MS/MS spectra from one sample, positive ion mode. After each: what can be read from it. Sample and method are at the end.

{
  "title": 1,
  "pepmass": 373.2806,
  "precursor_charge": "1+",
  "msms": [[60.0448, 3], [69.0452, 1], [70.0655, 26, "C4H8N+"], [72.0811, 11, "C4H10N+"], [74.0603, 3, "C3H8NO+"], [84.0447, 7, "C4H6NO+"], [84.0810, 20, "C5H10N+"], [86.0966, 100, "C5H12N+"], [87.0555, 2], [87.0999, 2], [102.0551, 4, "C4H8NO2+"], [110.0715, 14, "C5H8N3+"], [113.0710, 1], [120.0818, 1, "C8H10N+"], [129.1024, 18, "C6H13N2O+"], [130.0504, 3, "C5H8NO3+"], [130.0864, 20, "C6H12NO2+"], [143.1180, 2], [147.0764, 3], [147.1130, 34, "C6H15N2O2+"], [148.0606, 2], [155.0820, 2], [158.0921, 1], [159.1128, 1], [175.1188, 4], [185.1651, 1], [199.1806, 33, "C11H23N2O+"], [200.1836, 1], [227.1757, 11, "C12H23N2O2+"], [229.1544, 1], [252.1066, 1], [260.1972, 7, "C12H26N3O3+"], [274.1886, 5], [309.1304, 1], [373.2816, 15, "precursor"]]
}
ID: Level 2: isoleucylisoleucyllysine | C18H36N4O4 | [M+H]+ | CCC(C)C(N)C(=O)NC(C(=O)NC(CCCCN)C(=O)O)C(C)CC A positional isomer or stereoisomer could give the same spectrum. Compound class: Polypeptides. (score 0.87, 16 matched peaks). RT 1.3 min.

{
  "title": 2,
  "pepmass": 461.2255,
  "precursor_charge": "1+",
  "msms": [[70.0656, 23, "C4H8N+"], [72.0811, 50, "C4H10N+"], [84.0447, 21, "C4H6NO+"], [84.0810, 19, "C5H10N+"], [86.0967, 100, "C5H12N+"], [87.0557, 4, "C3H7N2O+"], [102.0550, 29, "C4H8NO2+"], [104.0530, 6], [110.0713, 13, "C5H8N3+"], [129.1022, 31, "C6H13N2O+"], [130.0500, 6, "C5H8NO3+"], [130.0864, 19, "C6H12NO2+"], [132.1020, 19, "C6H14NO2+"], [136.0762, 5, "C8H10NO+"], [147.0770, 7, "C5H11N2O3+"], [147.1127, 27, "C6H15N2O2+"], [155.0820, 6, "C7H11N2O2+"], [173.0921, 26, "C7H13N2O3+"], [173.1287, 13, "C8H17N2O2+"], [175.0896, 6], [183.1134, 7, "C9H15N2O2+"], [187.1446, 14, "C9H19N2O2+"], [197.1286, 14, "C10H17N2O2+"], [201.0870, 22, "C8H13N2O4+"], [201.1237, 19, "C9H17N2O3+"], [203.0853, 5, "C16H11+"], [211.1062, 3], [215.1398, 17, "C10H19N2O3+"], [217.0829, 4, "C8H13N2O5+"], [229.1205, 5], [241.0825, 4, "C10H13N2O5+"], [243.1344, 24, "C11H19N2O4+"], [246.1441, 5, "C10H20N3O4+"], [260.1964, 4, "C12H26N3O3+"], [261.1457, 4, "C11H21N2O5+"], [307.2338, 4]]
}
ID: C19H33N4O9+; most likely C19H32N4O9 as [M+H]+. No structure assigned. Confidence 0.95. RT 1.2 min.

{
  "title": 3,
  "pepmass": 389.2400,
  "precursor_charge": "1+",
  "msms": [[60.0448, 6, "C2H6NO+"], [67.9016, 3], [70.0654, 25, "C4H8N+"], [72.0811, 57, "C4H10N+"], [74.0603, 10, "C3H8NO+"], [84.0445, 13, "C4H6NO+"], [84.0809, 33, "C5H10N+"], [86.0966, 100, "C5H12N+"], [102.0552, 4, "C4H8NO2+"], [110.0713, 16, "C5H8N3+"], [118.0862, 5, "C5H12NO2+"], [120.0809, 3], [128.0702, 5, "C6H10NO2+"], [129.0657, 4, "C5H9N2O2+"], [129.1025, 34, "C6H13N2O+"], [130.0628, 3], [130.0864, 22, "C6H12NO2+"], [136.0758, 5, "C8H10NO+"], [143.1176, 4], [147.1128, 24, "C6H15N2O2+"], [157.1332, 6, "C8H17N2O+"], [159.1131, 16, "C7H15N2O2+"], [173.1285, 5, "C8H17N2O2+"], [175.1190, 3], [187.1074, 6, "C8H15N2O3+"], [188.2293, 3], [197.1287, 5, "C10H17N2O2+"], [203.1384, 4], [205.1191, 6, "C8H17N2O4+"], [215.1392, 11, "C10H19N2O3+"], [222.0847, 4], [242.1509, 3], [258.1456, 7, "C11H20N3O4+"], [260.1989, 3], [371.2306, 6, "C17H31N4O5+ (loss of H2O)"], [389.2443, 13, "precursor"]]
}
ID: C17H33N4O6+; most likely C17H32N4O6 as [M+H]+. No structure assigned. Class: Polypeptides. Confidence 0.92. RT 1.5 min.

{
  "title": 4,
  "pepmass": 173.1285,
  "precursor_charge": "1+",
  "msms": [[55.9349, 5], [56.0499, 5, "C3H6N+"], [60.0449, 38, "C2H6NO+"], [70.0655, 33, "C4H8N+"], [72.0443, 5, "C3H6NO+"], [72.0812, 8, "C4H10N+"], [74.0603, 16, "C3H8NO+ (loss of C5H9NO)"], [84.0446, 8, "C4H6NO+ (loss of C4H11NO)"], [84.0812, 5, "C5H10N+ (loss of C3H7NO2)"], [86.0966, 100, "C5H12N+ (loss of C3H5NO2)"], [87.0554, 61, "C3H7N2O+ (loss of C5H10O)"], [90.9479, 10], [100.0758, 11, "C5H10NO+ (loss of C3H7NO)"], [101.0710, 8, "C4H9N2O+ (loss of C4H8O)"], [102.0550, 7, "C4H8NO2+ (loss of C4H9N)"], [107.9220, 4], [110.0603, 8, "C6H8NO+ (loss of C2H9NO)"], [110.0961, 5, "C7H12N+ (loss of CH5NO2)"], [116.0713, 4, "C5H10NO2+ (loss of C3H7N)"], [126.0915, 7, "C7H12NO+ (loss of CH5NO)"], [127.0862, 5, "C6H11N2O+ (loss of C2H6O)"], [128.1073, 69, "C7H14NO+ (loss of CH3NO)"], [146.0602, 28], [148.9766, 7], [149.9407, 6], [173.1289, 31, "precursor"]]
}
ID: Composition C8H17N2O2+; not identified further. Confidence 0.95. RT 1.2 min.

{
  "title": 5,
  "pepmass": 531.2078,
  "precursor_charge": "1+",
  "msms": [[70.0656, 10, "C4H8N+"], [72.0811, 12, "C4H10N+"], [84.0446, 6, "C4H6NO+"], [84.0809, 4, "C5H10N+"], [86.0966, 56, "C5H12N+"], [101.0711, 4], [102.0551, 11, "C4H8NO2+"], [110.0714, 6, "C5H8N3+"], [129.1025, 4], [130.0499, 5, "C5H8NO3+"], [136.0759, 100, "C8H10NO+"], [147.0447, 2], [147.0764, 12, "C5H11N2O3+"], [147.1124, 2], [148.0609, 4], [159.0767, 2], [165.0551, 7, "C9H9O3+"], [173.0925, 2], [173.1289, 2], [175.1199, 2], [182.0812, 17, "C9H12NO3+"], [183.1129, 6, "C9H15N2O2+"], [187.1443, 2], [193.0972, 6, "C10H13N2O2+"], [201.0870, 4, "C8H13N2O4+"], [201.1236, 5, "C9H17N2O3+"], [202.0862, 9, "C12H12NO2+"], [218.1138, 12, "C8H16N3O4+"], [239.1025, 7, "C11H15N2O4+"], [260.1984, 2], [265.1185, 38, "C13H17N2O4+"], [266.1206, 2], [272.1596, 4, "C12H22N3O4+"], [293.1135, 19, "C14H17N2O5+"], [296.1973, 7, "C15H26N3O3+"], [350.1353, 6, "C16H20N3O6+"]]
}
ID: C25H31N4O9+; most likely C25H30N4O9 as [M+H]+. No structure assigned. Confidence 0.99. RT 1.3 min.
Structure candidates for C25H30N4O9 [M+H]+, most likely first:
  NC(Cc1ccc(O)cc1)C(=O)NC(CCC(=O)O)C(=O)NCC(=O)NC(Cc1ccc(O)cc1)C(=O)O (in silico): 21%
  not listed: 79%

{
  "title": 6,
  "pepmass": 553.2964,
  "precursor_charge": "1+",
  "msms": [[58.9894, 3], [70.0656, 4, "C4H8N+"], [72.0813, 5, "C4H10N+"], [84.0809, 5, "C5H10N+"], [86.0968, 15, "C5H12N+"], [110.0713, 7, "C5H8N3+"], [120.0661, 4, "C4H10NO3+"], [120.0814, 5, "C8H10N+"], [129.1028, 6, "C6H13N2O+"], [136.0757, 12, "C8H10NO+"], [145.9907, 4], [147.1130, 4, "C6H15N2O2+"], [152.0324, 6, "C5H7NNaO3+"], [156.0762, 4, "C6H10N3O2+"], [197.0887, 4, "C4H13N4O5+"], [308.1920, 6, "C11H26N5O5+"], [310.1750, 5], [335.2058, 5], [338.9114, 3], [354.2009, 13, "C15H29N3NaO5+"], [379.2332, 13], [381.2128, 7], [407.2284, 5], [425.2377, 33], [508.2752, 14, "C22H39N5NaO7+ (loss of CH3NO)"], [553.2956, 100, "precursor"]]
}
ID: C23H42N6NaO8+; most likely C23H42N6O8 as [M+Na]+. No structure assigned. Class: Carboxylic acids and derivatives. Confidence 0.97. RT 1.3 min.

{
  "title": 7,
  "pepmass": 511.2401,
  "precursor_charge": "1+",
  "msms": [[70.0656, 20, "C4H8N+"], [72.0810, 19, "C4H10N+"], [74.0605, 10, "C3H8NO+"], [84.0446, 11, "C4H6NO+"], [85.9084, 4], [86.0966, 100, "C5H12N+"], [88.0393, 8, "C3H6NO2+"], [110.0712, 11, "C5H8N3+"], [112.1123, 9, "C7H14N+"], [124.0874, 6, "C6H10N3+"], [129.0654, 5, "C5H9N2O2+"], [129.1029, 4, "C6H13N2O+"], [129.1388, 8, "C7H17N2+"], [136.0758, 28, "C8H10NO+"], [142.1231, 10, "C8H16NO+"], [165.0548, 6, "C9H9O3+"], [170.0923, 10, "C7H12N3O2+"], [171.0761, 8, "C7H11N2O3+"], [171.0974, 5], [182.0813, 38, "C9H12NO3+"], [187.1447, 22, "C9H19N2O2+"], [189.0876, 6, "C7H13N2O4+"], [197.1292, 9, "C10H17N2O2+"], [215.1396, 10, "C10H19N2O3+"], [217.0821, 10, "C8H13N2O5+"], [297.1102, 39], [312.1569, 6], [330.1643, 5]]
}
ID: C23H35N4O9+; most likely C23H34N4O9 as [M+H]+. No structure assigned. Confidence 0.98. RT 1.4 min.
Structure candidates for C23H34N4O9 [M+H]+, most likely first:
  CC(C)CC(N)C(=O)NC(C(=O)NC(CC(=O)O)C(=O)NC(Cc1ccc(O)cc1)C(=O)O)C(C)O (in silico): 14%
  CCC(C)C(N)C(=O)NC(C(=O)NC(CC(=O)O)C(=O)NC(Cc1ccc(O)cc1)C(=O)O)C(C)O (in silico): 5%
  not listed: 81%

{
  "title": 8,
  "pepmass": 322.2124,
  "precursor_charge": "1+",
  "msms": [[60.0449, 3], [60.8853, 2], [62.0658, 2], [70.0291, 3], [70.0654, 22, "C4H8N+"], [72.0811, 24, "C4H10N+"], [83.0605, 3], [84.0446, 15, "C4H6NO+"], [84.0809, 25, "C5H10N+"], [86.0966, 90, "C5H12N+"], [87.0557, 3], [87.0994, 3], [102.0551, 5, "C4H8NO2+"], [110.0714, 22, "C5H8N3+"], [116.0709, 4], [120.0805, 19, "C8H10N+"], [129.1024, 18, "C6H13N2O+"], [130.0859, 5, "C6H12NO2+"], [144.0809, 7, "C10H10N+"], [147.1133, 5, "C6H15N2O2+"], [151.1234, 16, "C9H15N2+"], [156.0760, 9, "C6H10N3O2+"], [158.0929, 4, "C6H12N3O2+"], [175.1192, 20], [201.1239, 3], [209.0898, 17], [219.1506, 3], [225.1212, 3], [235.1804, 6, "C14H23N2O+ (loss of C3H5NO2)"], [266.2588, 3], [276.2072, 3], [278.2224, 20, "C16H28N3O+ (loss of CO2)"], [280.2017, 6, "C15H26N3O2+ (loss of C2H2O)"], [282.1417, 3], [288.2039, 4], [322.2130, 100, "precursor"]]
}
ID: Ion formula probably C17H28N3O3+. Confidence 0.59. RT 1.2 min.

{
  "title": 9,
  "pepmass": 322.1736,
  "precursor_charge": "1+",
  "msms": [[55.0547, 1], [60.0448, 1], [70.0656, 9, "C4H8N+"], [72.0811, 12, "C4H10N+"], [84.0055, 1], [84.0449, 4, "C4H6NO+"], [84.0809, 5, "C5H10N+"], [86.0965, 26, "C5H12N+"], [110.0715, 5, "C5H8N3+"], [112.0368, 2], [116.0708, 1], [120.0809, 4, "C8H10N+"], [129.1019, 4, "C6H13N2O+"], [138.0527, 30, "C5H9NNaO2+"], [144.0804, 2, "C10H10N+"], [147.1130, 1], [151.1230, 6, "C9H15N2+"], [156.0771, 2], [157.1327, 2], [158.8131, 1], [164.0683, 1], [175.1191, 3], [209.0903, 7, "C8H14N2NaO3+"], [225.1213, 57, "C9H18N2NaO3+ (loss of C5H7NO)"], [226.1241, 2], [233.7340, 1], [235.1817, 3, "C14H23N2O+ (loss of H2NNaO3)"], [242.7903, 1], [278.2232, 10], [280.2018, 4], [322.1744, 100, "precursor"]]
}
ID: C14H25N3NaO4+; most likely C14H25N3O4 as [M+Na]+. No structure assigned. Confidence 0.93. RT 1.3 min.
Structure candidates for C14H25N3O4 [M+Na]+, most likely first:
  Leu-Ala-Pro, CC(C)CC(N)C(=O)NC(C)C(=O)N1CCCC1C(=O)O: 22%
  Ile-Ala-Pro, CCC(C)C(N)C(=O)NC(C)C(=O)N1CCCC1C(=O)O: 10%
  not listed: 68%

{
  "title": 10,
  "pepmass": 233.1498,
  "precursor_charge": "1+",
  "msms": [[60.0449, 28, "C2H6NO+"], [70.0655, 6, "C4H8N+"], [72.0811, 8, "C4H10N+"], [74.0603, 8, "C3H8NO+"], [86.0966, 100, "C5H12N+"], [120.0808, 65, "C8H10N+"], [146.1176, 73, "C7H16NO2+ (loss of C3H5NO2)"], [173.1287, 20, "C8H17N2O2+ (loss of C2H4O2)"], [233.1493, 7, "precursor"]]
}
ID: C10H21N2O4+; most likely C10H20N2O4 as [M+H]+. No structure assigned. Class: Carboxylic acids and derivatives. Confidence 0.98. RT 1.5 min.
Structure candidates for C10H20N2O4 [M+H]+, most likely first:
  CCC(C)C(NC(=O)C(N)CO)C(=O)OC (in silico): 12%
  not listed: 88%

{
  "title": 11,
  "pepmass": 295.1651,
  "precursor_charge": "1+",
  "msms": [[56.0499, 1], [70.0655, 3, "C4H8N+"], [72.0810, 5, "C4H10N+"], [74.0602, 2], [84.0446, 6, "C4H6NO+"], [84.0810, 5, "C5H10N+"], [86.0966, 19, "C5H12N+"], [91.0541, 2, "C7H7+"], [119.0493, 6, "C8H7O+"], [120.0445, 1], [120.0809, 23, "C8H10N+"], [121.0650, 2, "C8H9O+"], [129.1023, 4, "C6H13N2O+"], [130.0498, 1], [130.0865, 4, "C6H12NO2+"], [136.0759, 100, "C8H10NO+"], [137.0792, 4], [147.1130, 4], [166.0866, 11, "C9H12NO2+"], [173.1282, 3], [206.1180, 1], [232.0971, 1], [295.1658, 4, "precursor"]]
}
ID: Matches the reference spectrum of H-Tyr-Leu-OH. Formula C15H22N2O4, ion [M+H]+, structure CC(C)CC(NC(=O)C(N)Cc1ccc(O)cc1)C(=O)O. No standard was run, so an isomer is possible. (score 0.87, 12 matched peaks). RT 1.5 min.

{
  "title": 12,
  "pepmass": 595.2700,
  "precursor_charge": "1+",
  "msms": [[51.9522, 2], [72.0811, 2], [84.0814, 2], [86.0968, 5, "C5H12N+"], [101.0709, 3], [119.0494, 3], [133.0609, 16, "C4H9N2O3+"], [136.0760, 100, "C8H10NO+"], [201.1236, 38, "C9H17N2O3+"], [204.0985, 5, "C7H14N3O4+"], [207.1133, 13, "C11H15N2O2+"], [229.1189, 20], [235.1086, 9, "C12H15N2O3+"], [392.1830, 13, "C19H26N3O6+"]]
}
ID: C26H39N6O10+; most likely C26H38N6O10 as [M+H]+. No structure assigned. Class: Polypeptides. Confidence 0.98. RT 1.3 min.
Structure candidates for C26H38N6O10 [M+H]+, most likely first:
  CC(C)CC(NC(=O)C(N)CC(=O)O)C(=O)NC(Cc1ccc(O)cc1)C(=O)NC(C)C(=O)NC(CC(N)=O)C(=O)O (in silico): 12%
  not listed: 88%

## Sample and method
Organism: Mus musculus
Acquired on: Q Exactive
Method: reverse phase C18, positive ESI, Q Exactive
Extract: methanol-water (1:1)
Dataset: ABX 3D Mouse Plates 1-16
Accession: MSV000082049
